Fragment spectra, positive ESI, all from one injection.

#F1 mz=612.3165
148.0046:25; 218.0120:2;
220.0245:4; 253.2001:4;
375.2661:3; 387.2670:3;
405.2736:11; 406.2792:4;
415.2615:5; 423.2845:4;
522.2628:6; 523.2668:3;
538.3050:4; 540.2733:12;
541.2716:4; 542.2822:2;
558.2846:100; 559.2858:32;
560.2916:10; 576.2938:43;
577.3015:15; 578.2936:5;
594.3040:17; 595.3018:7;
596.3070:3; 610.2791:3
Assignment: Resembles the [M+Na]+ spectrum of a known compound (CC(CCC(O)C(C)C(=O)NCCS(=O)(=O)O)C1CCC2C3C(O)CC4CC(O)CCC4(C)C3CC(O)C12C, m/z 596.3228); the precursor differs by +O. That gives C29H51NO9S ([M+Na]+). The formula is firmer than the structure. RT 4.4 min.
Peaks: m/z 594.3040 C29H49NNaO8S+ (H2O lost); m/z 542.2822 C27H44NO8S+ (C2H7NaO lost)

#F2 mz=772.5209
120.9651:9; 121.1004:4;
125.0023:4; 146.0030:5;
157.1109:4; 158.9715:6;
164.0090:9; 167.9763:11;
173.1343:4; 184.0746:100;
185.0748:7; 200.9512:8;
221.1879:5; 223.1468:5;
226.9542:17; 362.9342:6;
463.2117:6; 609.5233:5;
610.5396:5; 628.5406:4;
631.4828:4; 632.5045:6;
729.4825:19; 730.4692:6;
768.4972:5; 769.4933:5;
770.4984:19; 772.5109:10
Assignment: Ion formula C43H76NNaO7P+; adduct and structure open. Likely class: Glycerophospholipids. Another ion of the same compound would help confirm this. RT 8.1 min.
Peaks: m/z 729.4825 C41H71NaO7P+ (C2H5N lost); m/z 121.1004 C9H13+

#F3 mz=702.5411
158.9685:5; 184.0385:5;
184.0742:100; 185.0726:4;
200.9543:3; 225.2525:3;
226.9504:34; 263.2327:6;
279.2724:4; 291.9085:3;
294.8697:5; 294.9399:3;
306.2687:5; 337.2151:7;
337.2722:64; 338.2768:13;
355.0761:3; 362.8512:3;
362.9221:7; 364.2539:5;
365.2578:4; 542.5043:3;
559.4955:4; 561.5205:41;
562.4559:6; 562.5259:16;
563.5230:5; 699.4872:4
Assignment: Ion formula C39H77NO7P+; adduct and structure open. RT 8.6 min.
Peaks: m/z 562.4559 C31H65NO5P+; m/z 561.5205 C37H69O3+; m/z 337.2722 C21H37O3+; m/z 184.0385 C11H6NO2+; m/z 158.9685 CH4O7P+

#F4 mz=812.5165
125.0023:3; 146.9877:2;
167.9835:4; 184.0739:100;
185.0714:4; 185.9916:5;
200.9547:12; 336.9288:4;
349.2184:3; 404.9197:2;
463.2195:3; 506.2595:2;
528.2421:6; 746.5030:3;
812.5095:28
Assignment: Ion formula C45H76NNaO8P+; adduct and structure open. Another ion of the same compound would help confirm this. RT 8.7 min.
Peaks: m/z 812.5095 precursor; m/z 200.9547 C4H3NaO6P+; m/z 185.9916 C4H6NNaO4P+

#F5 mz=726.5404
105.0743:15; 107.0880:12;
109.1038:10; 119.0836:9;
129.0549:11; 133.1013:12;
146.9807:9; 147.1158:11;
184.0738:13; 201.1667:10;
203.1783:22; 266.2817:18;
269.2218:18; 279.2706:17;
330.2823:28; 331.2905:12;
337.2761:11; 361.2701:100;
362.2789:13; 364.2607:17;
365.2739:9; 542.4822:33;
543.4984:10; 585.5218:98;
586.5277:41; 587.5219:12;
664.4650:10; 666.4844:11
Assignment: Ion formula C41H77NO7P+; adduct and structure open. RT 8.2 min.
Peaks: m/z 666.4844 C38H69NO6P+ (C3H8O lost); m/z 664.4650 C38H67NO6P+ (C3H10O lost); m/z 585.5218 C39H69O3+; m/z 362.2789 C19H41NO3P+; m/z 361.2701 C23H37O3+; m/z 266.2817 C18H36N+; m/z 203.1783 C15H23+; m/z 147.1158 C11H15+; m/z 133.1013 C10H13+; m/z 129.0549 C6H9O3+

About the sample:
Source given for the study: animalia
Mass spectrometer: maXis
Preparation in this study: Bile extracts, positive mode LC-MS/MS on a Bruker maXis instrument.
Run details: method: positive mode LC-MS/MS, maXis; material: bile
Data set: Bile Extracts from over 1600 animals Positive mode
Keywords: Bile Acids, Animals, Bile Salts
Accession: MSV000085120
